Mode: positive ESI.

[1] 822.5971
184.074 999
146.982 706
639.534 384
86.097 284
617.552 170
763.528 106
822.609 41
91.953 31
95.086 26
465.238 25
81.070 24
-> Ion formula C45H86NNaO8P+; adduct and structure open. Class: Glycerophospholipids. Another ion of the same compound would help confirm this. Estimated probability 0.98. RT 12.5 min. Energy setting: 27.5.
Peaks:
  822.609: C45H86NNaO8P+ (precursor)
  763.528: C42H77NaO8P+ (C3H9N lost)
  146.982: C2H5NaO4P+
  86.097: C5H12N+

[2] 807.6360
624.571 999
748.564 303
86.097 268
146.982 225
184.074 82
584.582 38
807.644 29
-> Lipid SM 40:2;O2 (C45H89N2O6P, [M+Na]+); chains and positions are not fixed. Estimated probability 0.94. RT 12.6 min. Energy setting: 27.5.
Peaks:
  807.644: C45H89N2NaO6P+ (precursor)
  748.564: C42H80NNaO6P+ (C3H9N lost)
  146.982: C2H5NaO4P+
  86.097: C5H12N+

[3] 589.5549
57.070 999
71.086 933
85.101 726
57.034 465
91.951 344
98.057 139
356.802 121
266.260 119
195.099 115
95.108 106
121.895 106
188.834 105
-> Ion formula C39H73O3+; adduct and structure open. Estimated probability 0.96. RT 12.4 min. Energy setting: 27.5.
Peaks:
  85.101: C6H13+
  71.086: C5H11+
  57.070: C4H9+
  57.034: C3H5O+

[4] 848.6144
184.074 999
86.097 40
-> Likely formula C49H86NO8P ([M+H]+, ion C49H87NO8P+). Class: Glycerophospholipids. Estimated probability 1.00. RT 12.7 min. Energy setting: 27.5.
Peaks:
  184.074: C5H15NO4P+

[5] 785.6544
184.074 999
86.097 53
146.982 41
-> Lipid SM 40:2;O2 (C45H89N2O6P, [M+H]+); chains and positions are not fixed. Estimated probability 0.94. RT 12.6 min. Energy setting: 27.5.
Peaks:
  184.074: C5H15NO4P+
  86.097: C5H12N+

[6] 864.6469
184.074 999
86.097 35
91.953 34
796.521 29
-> Fragments are those of a phosphatidylcholine. Mass fits PC 42:5, C50H90NO8P, as [M+H]+. Sum composition; the individual chains are not resolved. RT 12.5 min. Energy setting: 27.5.
Peaks:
  184.074: C5H15NO4P+

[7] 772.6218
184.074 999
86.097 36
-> Lipid PC O-36:2 (C44H86NO7P, [M+H]+); chains and positions are not fixed. Estimated probability 0.96. RT 12.6 min. Energy setting: 27.5.
Peaks:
  184.074: C5H15NO4P+

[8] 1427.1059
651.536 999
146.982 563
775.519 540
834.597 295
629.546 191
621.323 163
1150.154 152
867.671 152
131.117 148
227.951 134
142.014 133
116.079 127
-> No confident match or formula. RT 12.7 min. Energy setting: 27.5.

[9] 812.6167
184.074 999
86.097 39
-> Likely formula C46H86NO8P ([M+H]+, ion C46H87NO8P+). Class: Glycerophospholipids. Estimated probability 0.92. RT 12.6 min. Energy setting: 27.5.
Peaks:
  184.074: C5H15NO4P+

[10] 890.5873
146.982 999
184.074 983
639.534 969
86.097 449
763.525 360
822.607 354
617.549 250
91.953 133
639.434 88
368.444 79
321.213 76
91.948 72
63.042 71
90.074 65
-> Unassigned. RT 12.6 min. Energy setting: 27.5.

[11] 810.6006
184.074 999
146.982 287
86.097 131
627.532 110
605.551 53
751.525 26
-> Ion formula C44H86NNaO8P+; adduct and structure open. Class: Glycerophospholipids. Estimated probability 0.95. RT 12.6 min. Energy setting: 27.5.
Peaks:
  146.982: C2H5NaO4P+
  86.097: C5H12N+

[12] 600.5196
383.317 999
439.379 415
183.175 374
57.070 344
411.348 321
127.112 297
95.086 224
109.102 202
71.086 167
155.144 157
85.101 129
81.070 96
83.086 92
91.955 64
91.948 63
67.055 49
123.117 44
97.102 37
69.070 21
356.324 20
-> Level 3: TG 32:0 | C35H66O6 | [M+NH4]+. RT 12.5 min. Energy setting: 27.5.
Peaks:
  439.379: C27H51O4+ (C8H19NO2 lost)
  411.348: C25H47O4+ (C10H23NO2 lost)
  383.317: C23H43O4+
  183.175: C12H23O+
  155.144: C10H19O+
  127.112: C8H15O+
  123.117: C9H15+
  109.102: C8H13+
  95.086: C7H11+
  85.101: C6H13+
  83.086: C6H11+
  81.070: C6H9+
  71.086: C5H11+
  67.055: C5H7+
  57.070: C4H9+

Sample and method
Instrument: Thermo Q Exactive Orbitrap
Study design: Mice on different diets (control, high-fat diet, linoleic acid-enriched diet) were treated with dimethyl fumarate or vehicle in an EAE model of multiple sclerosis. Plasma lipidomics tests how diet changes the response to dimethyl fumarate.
Run type: pooled QC
Run details: material: Blood (plasma); chromatography: Reversed phase; Thermo Acclaim C30 (150 x 2.1mm,3um)
Data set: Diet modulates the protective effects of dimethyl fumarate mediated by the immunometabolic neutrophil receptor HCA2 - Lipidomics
